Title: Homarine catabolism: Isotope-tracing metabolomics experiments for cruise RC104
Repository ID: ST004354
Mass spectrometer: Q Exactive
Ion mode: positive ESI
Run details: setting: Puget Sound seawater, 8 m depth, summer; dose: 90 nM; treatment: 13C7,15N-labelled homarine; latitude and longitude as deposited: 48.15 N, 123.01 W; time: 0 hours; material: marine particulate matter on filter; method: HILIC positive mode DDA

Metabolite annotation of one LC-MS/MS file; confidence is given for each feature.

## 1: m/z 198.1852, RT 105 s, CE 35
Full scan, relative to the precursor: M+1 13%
Major (over 25%): 198.185 [C12H24NO+ (precursor)]. Minor (up to 25%): 55.055 [C4H7+ (loss of C8H17NO)]	57.071 [C4H9+ (loss of C8H15NO)]	69.070 [C5H9+ (loss of C7H15NO)]	71.086 [C5H11+ (loss of C7H13NO)]	81.070 [C6H9+ (loss of C6H15NO)]	83.086 [C6H11+ (loss of C6H13NO)]	86.061 [C4H8NO+ (loss of C8H16)]	93.070 [C7H9+ (loss of C5H15NO)]	97.065 [C6H9O+ (loss of C6H15N)]	97.102 [C7H13+ (loss of C5H11NO)]	100.076 [C5H10NO+ (loss of C7H14)]	111.081 [C7H11O+ (loss of C5H13N)]	152.107.
Interpretation: Ion formula C12H24NO+; adduct and structure open. Likely class: Piperidines.
Chance of each structure: Azacyclotridecan-2-one, O=C1CCCCCCCCCCCN1 as [M+H]+ 0.06; 12-Aminododecanoic acid, NCCCCCCCCCCCC(=O)O as [M+H-H2O]+ 0.04; other 0.90

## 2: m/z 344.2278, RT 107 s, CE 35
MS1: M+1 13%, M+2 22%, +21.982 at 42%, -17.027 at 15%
Major (over 25%): 89.060 [C4H9O2+ (piece *CCOCCO)]	133.086 [C6H13O3+ (piece *CCOCCOCCO)]	327.201 [C14H31O8+ (loss of NH3)]. Minor (up to 25%): 86.097	87.045	107.071 [C4H11O3+ (piece *OCCOCCO)]	130.087	177.112 [C8H17O4+ (piece *CCOCCOCCOCCO)]	185.165	215.143	239.149	240.232	241.236	283.175.
Interpretation: C14H30O8, seen as [M+NH4]+; assigned to heptaethylene glycol, OCCOCCOCCOCCOCCOCCOCCO. Likely class: Organooxygen compounds.
Chance of each structure for C14H30O8 [M+NH4]+: heptaethylene glycol, OCCOCCOCCOCCOCCOCCOCCO 0.94; other 0.06

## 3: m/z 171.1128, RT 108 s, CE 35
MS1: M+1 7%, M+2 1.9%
Major (over 25%): 125.107 [C7H13N2+ (loss of CH2O2)]	171.113 [C8H15N2O2+ (precursor)]. Minor (up to 25%): 55.055	72.045 [C3H6NO+ (loss of C5H9NO)]	83.086 [C6H11+ (loss of C2H4N2O2)]	89.071 [C3H9N2O+ (loss of C5H6O)]	108.081	126.092	142.086	154.086.
Interpretation: Ion formula C8H15N2O2+; adduct and structure open. Likely class: Carboxylic acids and derivatives.

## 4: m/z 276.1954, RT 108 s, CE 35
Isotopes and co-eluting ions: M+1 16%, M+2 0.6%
Major (over 25%): 234.185 [C15H24NO+ (loss of C2H2O)]	276.196 [C17H26NO2+ (precursor)]. Minor (up to 25%): 57.071 [C4H9+]	161.096 [C11H13O+ (loss of C6H13NO)]	163.112	177.127 [C12H17O+ (loss of C5H9NO)]	178.123	203.107	217.158 [C15H21O+ (loss of C2H5NO)]	220.133 [C13H18NO2+ (loss of C4H8)]	231.174	233.190 [C16H25O+ (loss of HNCO)]	241.107	259.169 [C17H23O2+ (loss of NH3)].
Interpretation: Ion formula C17H26NO2+; adduct and structure open.
Chance of each structure for C17H25NO2 [M+H]+: CC(C)(C)c1cc(C2CC(=O)N2)cc(C(C)(C)C)c1O (in silico) 0.10; 3-(3,5-ditert-butyl-2-hydroxyphenyl)prop-2-enamide, CC(C)(C)c1cc(C=CC(N)=O)c(O)c(C(C)(C)C)c1 0.03; other 0.87

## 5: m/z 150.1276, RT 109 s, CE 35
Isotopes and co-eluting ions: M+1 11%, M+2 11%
Major (over 25%): 150.128 [C10H16N+ (precursor)]. Minor (up to 25%): 121.089 [C8H11N+•]	135.104 [C9H13N+•].
Interpretation: Ion formula C10H16N+; adduct and structure open.

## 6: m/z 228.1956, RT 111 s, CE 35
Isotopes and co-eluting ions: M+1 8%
Major (over 25%): 67.055 [C5H7+ (loss of C8H19NO2)]	81.071 [C6H9+ (loss of C7H17NO2)]	83.086 [C6H11+ (loss of C7H15NO2)]	95.086 [C7H11+ (loss of C6H15NO2)]	97.102 [C7H13+ (loss of C6H13NO2)]	109.101 [C8H13+ (loss of C5H13NO2)]	141.000	170.027	175.148 [C13H19+ (loss of 2 H2O + NH3)]	193.159 [C13H21O+ (loss of H2O + NH3)]	216.247	228.194 [C13H26NO2+ (precursor)]. Minor (up to 25%): 69.071 [C5H9+ (loss of C8H17NO2)]	95.050 [C6H7O+ (loss of C7H19NO)].
Interpretation: Ion formula C13H26NO2+; adduct and structure open.

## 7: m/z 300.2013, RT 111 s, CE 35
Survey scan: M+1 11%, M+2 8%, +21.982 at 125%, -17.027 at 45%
Major (over 25%): 89.060 [C4H9O2+ (piece *CCOCCO)]	133.086 [C6H13O3+ (piece *CCOCCOCCO)]	283.175. Minor (up to 25%): 62.061	87.045 [C4H7O2+]	89.889	107.071	115.068	154.946	177.112	195.123	217.949	228.183	281.236.
Interpretation: C12H26O7, seen as [M+NH4]+; assigned to Hexaethylene glycol, OCCOCCOCCOCCOCCOCCO. Likely class: Organooxygen compounds.
Chance of each structure for C12H26O7 [M+NH4]+: Hexaethylene glycol, OCCOCCOCCOCCOCCOCCO 0.93; other 0.07

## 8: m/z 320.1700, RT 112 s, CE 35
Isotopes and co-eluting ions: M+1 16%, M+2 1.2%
Major (over 25%): 99.044 [C5H7O2+]. Minor (up to 25%): 55.019 [C3H3O+]	72.045	98.060	116.071	171.065	303.143	320.170 [C14H26NO7+ (precursor)].
Interpretation: Ion formula C14H26NO7+; adduct and structure open.

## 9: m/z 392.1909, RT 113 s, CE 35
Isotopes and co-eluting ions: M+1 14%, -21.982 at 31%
Major (over 25%): 99.044 [C5H7O2+]. Minor (up to 25%): 55.019 [C3H3O+]	149.023	150.027	167.034	171.065	216.108	216.121	392.191 [C17H30NO9+ (precursor)].
Interpretation: Likely formula C17H26O9 ([M+NH4]+, ion C17H30NO9+).
Chance of each structure for C17H26O9 [M+NH4]+: C=CC(=O)OCCOCCOCCOCCOC(=O)CCOC(=O)C=C (in silico) 0.17; other 0.83

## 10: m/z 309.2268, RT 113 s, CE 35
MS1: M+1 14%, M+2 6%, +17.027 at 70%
Major (over 25%): 59.050 [C3H7O+]	117.091 [C6H13O2+ (loss of C9H20O4)]. Minor (up to 25%): 57.034 [C3H5O+]	95.050	99.045	99.081	109.102	117.055 [C5H9O3+ (loss of C10H24O3)]	158.999	160.836	175.133 [C9H19O3+ (loss of C6H14O3)]	193.134	233.175	309.227 [C15H33O6+ (precursor)].
Interpretation: Likely formula C15H32O6 ([M+H]+, ion C15H33O6+).
Chance of each structure for C15H32O6 [M+H]+: PPG (5), CC(O)COC(C)COC(C)COC(C)COC(C)CO 0.28; CC(O)COCC(C)OC(C)COCC(C)OC(C)CO 0.08; CC(O)COC(C)COCC(C)OCC(C)OCC(C)O 0.04; OCCCOCCCOCCCOCCCOCCCO 0.03; other 0.57

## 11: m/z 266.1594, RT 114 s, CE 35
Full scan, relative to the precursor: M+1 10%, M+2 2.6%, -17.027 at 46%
Major (over 25%): 99.044 [C5H7O2+ (loss of C6H17NO4)]. Minor (up to 25%): 55.019	73.029 [C3H5O2+ (loss of C8H19NO4)]	89.060	117.055 [C5H9O3+ (loss of C6H15NO3)]	133.086	161.081	249.133 [C11H21O6+ (loss of NH3)].
Interpretation: Ion formula C11H24NO6+; adduct and structure open.

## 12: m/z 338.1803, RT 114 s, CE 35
Major (over 25%): 99.044 [C5H7O2+]. Minor (up to 25%): 57.071 [C4H9+]	69.071 [C5H9+]	71.086 [C5H11+]	81.070 [C6H9+]	83.086 [C6H11+]	95.086 [C7H11+]	97.102 [C7H13+]	109.101 [C8H13+]	111.117 [C8H15+]	117.055 [C5H9O3+]	135.117 [C10H15+]	303.304	321.315.
Interpretation: Likely formula C14H24O8 ([M+NH4]+, ion C14H28NO8+).

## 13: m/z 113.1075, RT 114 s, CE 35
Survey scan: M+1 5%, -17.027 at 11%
Major (over 25%): 70.066 [C4H8N+ (loss of C2H5N)]	96.081 [C6H10N+ (loss of NH3)]	113.108 [C6H13N2+ (precursor)]. Minor (up to 25%): 56.050	58.066 [C3H8N+ (loss of C3H5N)]	69.034	69.063	71.988	72.049	72.082 [C4H10N+ (loss of C2H3N)]	79.055	81.058	94.066.
Interpretation: Likely formula C6H12N2 ([M+H]+, ion C6H13N2+).

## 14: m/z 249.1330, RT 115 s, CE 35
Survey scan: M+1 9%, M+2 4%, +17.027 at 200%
Major (over 25%): 99.044 [C5H7O2+ (loss of C6H14O4)]. Minor (up to 25%): 55.019 [C3H3O+ (loss of C8H18O5)]	59.050	73.029	89.060	114.092	117.055	249.134 [C11H21O6+ (precursor)].
Interpretation: Ion formula C11H21O6+; adduct and structure open.
Chance of each structure for C11H20O6 [M+H]+: 2-[2-[2-(2-hydroxyethoxy)ethoxy]ethoxy]ethyl prop-2-enoate, C=CC(=O)OCCOCCOCCOCCO 0.23; O=C1CCOCCOCCOCCOCCO1 (in silico) 0.04; other 0.73

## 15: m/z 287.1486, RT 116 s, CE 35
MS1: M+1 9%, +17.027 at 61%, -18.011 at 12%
Major (over 25%): 81.070 [C6H9+]	97.029 [C5H5O2+ (loss of C9H18O4)]	111.044 [C6H7O2+ (loss of C8H16O4)]	113.060 [C6H9O2+ (loss of C8H14O4)]	125.060 [C7H9O2+ (loss of C7H14O4)]	143.034 [C6H7O4+ (loss of C8H16O2)]	153.055 [C8H9O3+ (loss of C6H14O3)]	169.086 [C9H13O3+ (loss of C5H10O3)]	183.065 [C9H11O4+ (loss of C5H12O2)]	214.748	269.138 [C14H21O5+ (loss of H2O)]	287.148 [C14H23O6+ (precursor)]. Minor (up to 25%): 115.039 [C5H7O3+ (loss of C9H16O3)]	211.097 [C11H15O4+ (loss of C3H8O2)].
Interpretation: Ion formula C14H23O6+; adduct and structure open.

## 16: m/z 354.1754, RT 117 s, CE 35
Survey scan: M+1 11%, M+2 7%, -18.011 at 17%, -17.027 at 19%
Major (over 25%): 99.045 [C5H7O2+]	187.060 [C8H11O5+ (loss of C6H17NO4)]. Minor (up to 25%): 73.029 [C3H5O2+]	89.060 [C4H9O2+]	115.039 [C5H7O3+]	116.071	133.086 [C6H13O3+]	141.055 [C7H9O3+]	143.034 [C6H7O4+]	217.108 [C10H17O5+ (loss of C4H11NO4)]	231.087	319.139 [C14H23O8+ (loss of H2O + NH3)]	336.200	337.148.
Interpretation: Likely formula C14H24O9 ([M+NH4]+, ion C14H28NO9+).

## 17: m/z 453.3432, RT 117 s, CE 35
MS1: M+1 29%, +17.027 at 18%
Major (over 25%): 114.092 [C6H12NO+]	209.165 [C12H21N2O+]	435.333 [C24H43N4O3+ (loss of H2O)]	453.343 [C24H45N4O4+ (precursor)]. Minor (up to 25%): 96.081 [C6H10N+]	100.112 [C6H14N+]	113.108 [C6H13N2+]	210.149 [C12H20NO2+]	215.172	226.191 [C12H24N3O+]	227.175 [C12H23N2O2+]	228.159 [C12H22NO3+]	322.248	340.259.
Interpretation: Ion formula C24H45N4O4+; adduct and structure open. Likely class: Lactams.

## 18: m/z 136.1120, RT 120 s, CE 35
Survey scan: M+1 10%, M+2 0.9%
Major (over 25%): 136.112 [C9H14N+ (precursor)]. Minor (up to 25%): 67.055 [C5H7+ (loss of C4H7N)]	121.089 [C8H11N+•].
Interpretation: Ion formula C9H14N+; adduct and structure open.

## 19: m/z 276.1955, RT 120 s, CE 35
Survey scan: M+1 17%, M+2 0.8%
Major (over 25%): 234.185 [C15H24NO+ (loss of C2H2O)]	276.196 [C17H26NO2+ (precursor)]. Minor (up to 25%): 57.071 [C4H9+]	161.096 [C11H13O+ (loss of C6H13NO)]	163.112	175.112	177.127 [C12H17O+ (loss of C5H9NO)]	178.123	203.107	217.159 [C15H21O+ (loss of C2H5NO)]	220.133 [C13H18NO2+ (loss of C4H8)]	231.174	233.190 [C16H25O+ (loss of HNCO)]	259.169 [C17H23O2+ (loss of NH3)].
Interpretation: Ion formula C17H26NO2+; adduct and structure open.
Chance of each structure for C17H25NO2 [M+H]+: CC(C)(C)c1cc(C2CC(=O)N2)cc(C(C)(C)C)c1O (in silico) 0.10; 3-(3,5-ditert-butyl-2-hydroxyphenyl)prop-2-enamide, CC(C)(C)c1cc(C=CC(N)=O)c(O)c(C(C)(C)C)c1 0.03; other 0.87

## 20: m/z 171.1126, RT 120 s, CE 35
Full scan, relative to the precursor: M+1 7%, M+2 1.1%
Major (over 25%): 125.107 [C7H13N2+ (loss of CH2O2)]	171.113 [C8H15N2O2+ (precursor)]. Minor (up to 25%): 55.055	72.045 [C3H6NO+ (loss of C5H9NO)]	83.086 [C6H11+ (loss of C2H4N2O2)]	89.071 [C3H9N2O+ (loss of C5H6O)]	107.086	108.081	111.081	114.091	126.091	141.127	142.086	154.086.
Interpretation: Likely formula C8H14N2O2 ([M+H]+, ion C8H15N2O2+). Likely class: Carboxylic acids and derivatives.

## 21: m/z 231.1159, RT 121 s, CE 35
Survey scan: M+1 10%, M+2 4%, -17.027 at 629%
Major (over 25%): 72.081 [C4H10N+ (loss of C6H9NO2S)]	86.097 [C5H12N+ (loss of C5H7NO2S)]. Minor (up to 25%): 57.071 [C4H9+ (loss of C6H10N2O2S)]	95.050 [C6H7O+ (loss of C4H12N2OS)]	99.045 [C5H7O2+ (loss of C5H12N2S)]	101.892	114.092 [C6H12NO+ (loss of C4H7NOS)]	141.001	158.027 [C6H8NO2S+ (loss of C4H11N)]	164.805	185.165	214.090 [C10H16NO2S+ (loss of NH3)]	221.211	226.059.
Interpretation: Ion formula C10H19N2O2S+; adduct and structure open.

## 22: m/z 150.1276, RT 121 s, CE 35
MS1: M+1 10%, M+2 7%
Major (over 25%): 150.128 [C10H16N+ (precursor)]. Minor (up to 25%): 108.904	121.089 [C8H11N+•]	135.104 [C9H13N+•].
Interpretation: Ion formula C10H16N+; adduct and structure open.

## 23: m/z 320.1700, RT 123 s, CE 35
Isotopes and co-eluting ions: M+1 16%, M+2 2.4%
Major (over 25%): 99.044 [C5H7O2+]. Minor (up to 25%): 55.019 [C3H3O+]	72.045	98.061	108.045	116.071	143.070	171.065	217.807	303.143	320.170 [C14H26NO7+ (precursor)].
Interpretation: Ion formula C14H26NO7+; adduct and structure open.

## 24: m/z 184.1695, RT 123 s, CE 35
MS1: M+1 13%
Major (over 25%): 184.170 [C11H22NO+ (precursor)]. Minor (up to 25%): 69.070 [C5H9+ (loss of C6H13NO)]	75.104	81.070 [C6H9+ (loss of C5H13NO)]	83.086 [C6H11+ (loss of C5H11NO)]	93.070 [C7H9+ (loss of C4H13NO)]	98.060 [C5H8NO+ (loss of C6H14)]	102.092 [C5H12NO+ (loss of C6H10)]	124.084	125.096 [C8H13O+ (loss of C3H9N)]	142.047	166.050	166.086	166.123.
Interpretation: Ion formula C11H22NO+; adduct and structure open.
Chance of each structure for C11H21NO [M+H]+: N-(cyclopentylmethyl)pentanamide, CCCCC(=O)NCC1CCCC1 0.09; N-(3-cyclohexylpropyl)acetamide, CC(=O)NCCCC1CCCCC1 (in silico) 0.03; other 0.88

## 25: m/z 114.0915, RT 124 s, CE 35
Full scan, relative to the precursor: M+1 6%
Major (over 25%): 114.092 [C6H12NO+ (precursor)]. Minor (up to 25%): 67.055 [C5H7+ (loss of CH5NO)]	68.050 [C4H6N+ (loss of C2H6O)]	69.071 [C5H9+ (loss of CH3NO)]	71.086 [C5H11+ (loss of HNCO)]	72.081 [C4H10N+ (loss of C2H2O)]	79.055 [C6H7+ (loss of H2O + NH3)]	86.097 [C5H12N+ (loss of CO)]	96.081 [C6H10N+ (loss of H2O)]	97.065 [C6H9O+ (loss of NH3)].
Interpretation: C6H11NO, seen as [M+H]+. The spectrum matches Caprolactam, O=C1CCCCCN1 (MSI level 2). Compound class: Lactams.

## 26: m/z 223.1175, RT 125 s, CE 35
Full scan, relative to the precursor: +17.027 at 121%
Major (over 25%): 73.029 [C3H5O2+ (loss of C6H14O4)]	89.060 [C4H9O2+ (loss of C5H10O4)]	117.055 [C5H9O3+ (loss of C4H10O3)]. Minor (up to 25%): 59.050 [C3H7O+ (loss of C6H12O5)]	99.044 [C5H7O2+ (loss of C4H12O4)]	133.086 [C6H13O3+ (loss of C3H6O3)]	149.023	151.097 [C6H15O4+ (loss of C3H4O2)]	177.055	191.081	195.123 [C8H19O5+ (loss of CO)]	206.027	219.806	219.817.
Interpretation: Likely formula C9H18O6 ([M+H]+, ion C9H19O6+).
Chance of each structure for C9H18O6 [M+H]+: 2-[2-[2-(2-hydroxyethoxy)ethoxy]ethoxy]ethyl formate, O=COCCOCCOCCOCCO 0.48; other 0.52

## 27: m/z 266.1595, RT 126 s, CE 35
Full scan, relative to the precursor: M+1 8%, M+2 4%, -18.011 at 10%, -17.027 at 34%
Major (over 25%): 99.044 [C5H7O2+ (loss of C6H17NO4)]. Minor (up to 25%): 55.019 [C3H3O+]	72.045	72.081	73.029 [C3H5O2+ (loss of C8H19NO4)]	89.060 [C4H9O2+ (loss of C7H15NO4)]	116.071	117.055 [C5H9O3+ (loss of C6H15NO3)]	133.086	161.081 [C7H13O4+ (loss of C4H11NO2)]	220.845	249.133 [C11H21O6+ (loss of NH3)]	249.196	266.160 [C11H24NO6+ (precursor)].
Interpretation: Ion formula C11H24NO6+; adduct and structure open.

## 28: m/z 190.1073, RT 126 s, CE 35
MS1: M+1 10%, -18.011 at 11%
Major (over 25%): 98.060 [C5H8NO+ (loss of C3H8O3)]	116.071 [C5H10NO2+ (loss of C3H6O2)]	190.107 [C8H16NO4+ (precursor)]. Minor (up to 25%): 54.035 [C3H4N+ (loss of C5H12O4)]	70.066 [C4H8N+ (loss of C4H8O4)]	109.011	125.980	137.006	149.023	154.086	162.037	167.007	172.097.
Interpretation: Ion formula C8H16NO4+; adduct and structure open. Likely class: Carboxylic acids and derivatives.

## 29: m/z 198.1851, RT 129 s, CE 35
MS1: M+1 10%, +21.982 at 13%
Major (over 25%): 198.185 [C12H24NO+ (precursor)]. Minor (up to 25%): 57.071 [C4H9+ (loss of C8H15NO)]	69.071 [C5H9+ (loss of C7H15NO)]	81.070 [C6H9+ (loss of C6H15NO)]	83.086 [C6H11+ (loss of C6H13NO)]	86.061 [C4H8NO+ (loss of C8H16)]	89.060	90.063	93.070 [C7H9+ (loss of C5H15NO)]	95.086 [C7H11+ (loss of C5H13NO)]	97.101 [C7H13+ (loss of C5H11NO)]	114.092 [C6H12NO+ (loss of C6H12)]	152.107	170.154 [C10H20NO+ (loss of C2H4)].
Interpretation: Ion formula C12H24NO+; adduct and structure open. Likely class: Piperidines.
Chance of each structure: Azacyclotridecan-2-one, O=C1CCCCCCCCCCCN1 as [M+H]+ 0.30; 12-Aminododecanoic acid, NCCCCCCCCCCCC(=O)O as [M+H-H2O]+ 0.03; other 0.67

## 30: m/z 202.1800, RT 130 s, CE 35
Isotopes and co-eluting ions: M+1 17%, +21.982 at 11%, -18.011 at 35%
Major (over 25%): 102.092 [C5H12NO+ (loss of C6H12O)]	202.180 [C11H24NO2+ (precursor)]. Minor (up to 25%): 62.061 [C2H8NO+ (loss of C9H16O)]	82.066	84.081 [C5H10N+ tetrahydropyridinium (piperidine type)]	85.065 [C5H9O+ (loss of C6H15NO)]	87.044	98.060	113.060	123.117 [C9H15+ (loss of C2H9NO2)]	126.055	144.065	146.118 [C7H16NO2+ (loss of C4H8)]	184.096.
Interpretation: 4-Hydroxy-1-(2-hydroxyethyl)-2,2,6,6-tetramethylpiperidine, C11H23NO2, [M+H]+, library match (level 2). SMILES CC1(C)CC(O)CC(C)(C)N1CCO
